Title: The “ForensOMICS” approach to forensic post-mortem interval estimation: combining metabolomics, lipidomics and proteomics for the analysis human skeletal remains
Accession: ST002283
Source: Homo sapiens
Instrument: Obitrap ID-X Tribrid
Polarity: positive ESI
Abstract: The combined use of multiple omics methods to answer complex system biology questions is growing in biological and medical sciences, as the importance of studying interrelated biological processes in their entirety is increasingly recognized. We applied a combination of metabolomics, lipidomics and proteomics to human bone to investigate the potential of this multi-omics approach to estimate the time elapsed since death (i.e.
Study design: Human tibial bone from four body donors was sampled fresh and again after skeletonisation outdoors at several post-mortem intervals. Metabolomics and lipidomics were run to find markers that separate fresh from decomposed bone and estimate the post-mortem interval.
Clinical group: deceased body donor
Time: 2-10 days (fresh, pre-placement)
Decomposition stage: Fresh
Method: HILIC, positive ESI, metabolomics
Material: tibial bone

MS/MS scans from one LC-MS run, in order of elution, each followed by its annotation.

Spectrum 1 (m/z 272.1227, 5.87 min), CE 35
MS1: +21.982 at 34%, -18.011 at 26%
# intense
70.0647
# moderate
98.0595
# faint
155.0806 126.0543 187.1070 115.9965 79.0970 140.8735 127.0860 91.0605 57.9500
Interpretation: Peaks explained: 98.0595 C5H8NO+, 70.0647 C4H8N+. Likely formula C11H17N3O5 ([M+H]+, ion C11H18N3O5+). Class: Carboxylic acids and derivatives. (p = 0.98).
Structure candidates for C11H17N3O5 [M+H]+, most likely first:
- CC(NC(=O)C1CCCN1C(=O)CNC=O)C(=O)O (in silico) (15%)
- CC(NC(=O)CNC(=O)C1CCCN1C=O)C(=O)O (in silico) (5%)
- not listed (80%)

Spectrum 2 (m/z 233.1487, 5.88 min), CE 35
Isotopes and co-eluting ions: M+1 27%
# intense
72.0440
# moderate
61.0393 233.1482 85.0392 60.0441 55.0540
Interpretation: Fragments: 85.0392 C3H5N2O+, 72.0440 C3H6NO+, 60.0441 C2H6NO+, 55.0540 C4H7+. Composition C10H21N2O4+; not identified further. (p = 0.99)

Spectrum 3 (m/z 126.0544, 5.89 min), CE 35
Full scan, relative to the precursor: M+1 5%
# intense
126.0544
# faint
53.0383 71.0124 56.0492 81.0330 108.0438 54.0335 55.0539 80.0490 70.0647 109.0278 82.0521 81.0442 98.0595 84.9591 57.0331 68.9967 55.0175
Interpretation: Fragment formulas: 108.0438 C6H6NO+, 81.0330 C5H5O+, 71.0124 C3H3O2+, 56.0492 C3H6N+, 54.0335 C3H4N+, 53.0383 C4H5+. Composition C6H8NO2+; not identified further. Possibly formed in the source. (p = 1.00)

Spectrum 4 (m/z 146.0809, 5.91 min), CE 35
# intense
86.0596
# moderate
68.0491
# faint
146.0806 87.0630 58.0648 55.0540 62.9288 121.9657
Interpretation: Fragments: 86.0596 C4H8NO+, 68.0491 C4H6N+, 58.0648 C3H8N+. Likely formula C6H11NO3 ([M+H]+, ion C6H12NO3+). (p = 0.98).
Structure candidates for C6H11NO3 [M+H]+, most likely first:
- COC(=O)C1CC(O)CN1 (43%)
- not listed (57%)

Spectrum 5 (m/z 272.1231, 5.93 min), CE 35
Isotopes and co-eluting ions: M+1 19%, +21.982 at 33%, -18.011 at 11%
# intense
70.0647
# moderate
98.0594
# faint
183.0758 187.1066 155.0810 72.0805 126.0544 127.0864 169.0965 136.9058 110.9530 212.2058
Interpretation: Peaks explained: 98.0594 C5H8NO+, 70.0647 C4H8N+. Likely formula C11H17N3O5 ([M+H]+, ion C11H18N3O5+). (p = 0.98).
Structure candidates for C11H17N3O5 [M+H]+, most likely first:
- CC(NC(=O)C1CCCN1C(=O)CNC=O)C(=O)O (in silico) (15%)
- CC(NC(=O)CNC(=O)C1CCCN1C=O)C(=O)O (in silico) (5%)
- not listed (80%)

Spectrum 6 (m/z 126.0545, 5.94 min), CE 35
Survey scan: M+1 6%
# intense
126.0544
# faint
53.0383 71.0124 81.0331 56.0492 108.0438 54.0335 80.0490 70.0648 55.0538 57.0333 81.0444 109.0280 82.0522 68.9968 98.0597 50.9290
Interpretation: Fragments: 81.0331 C5H5O+, 71.0124 C3H3O2+, 56.0492 C3H6N+, 53.0383 C4H5+. Composition C6H8NO2+; not identified further. Possibly formed in the source. (p = 1.00)

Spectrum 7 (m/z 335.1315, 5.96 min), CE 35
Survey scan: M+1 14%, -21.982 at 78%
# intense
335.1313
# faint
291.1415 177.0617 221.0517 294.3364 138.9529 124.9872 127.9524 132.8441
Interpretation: Peaks explained: 291.1415 C12H20N4NaO3+, 221.0517 C8H10N2NaO4+. Likely formula C13H20N4O5 ([M+Na]+, ion C13H20N4NaO5+). (p = 0.92)

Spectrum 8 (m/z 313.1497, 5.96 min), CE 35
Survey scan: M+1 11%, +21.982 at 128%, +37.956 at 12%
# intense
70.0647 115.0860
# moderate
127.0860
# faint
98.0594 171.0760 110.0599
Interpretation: Fragments: 127.0860 C6H11N2O+, 115.0860 C5H11N2O+, 98.0594 C5H8NO+, 70.0647 C4H8N+. Likely formula C13H20N4O5 ([M+H]+, ion C13H21N4O5+). (p = 0.91)
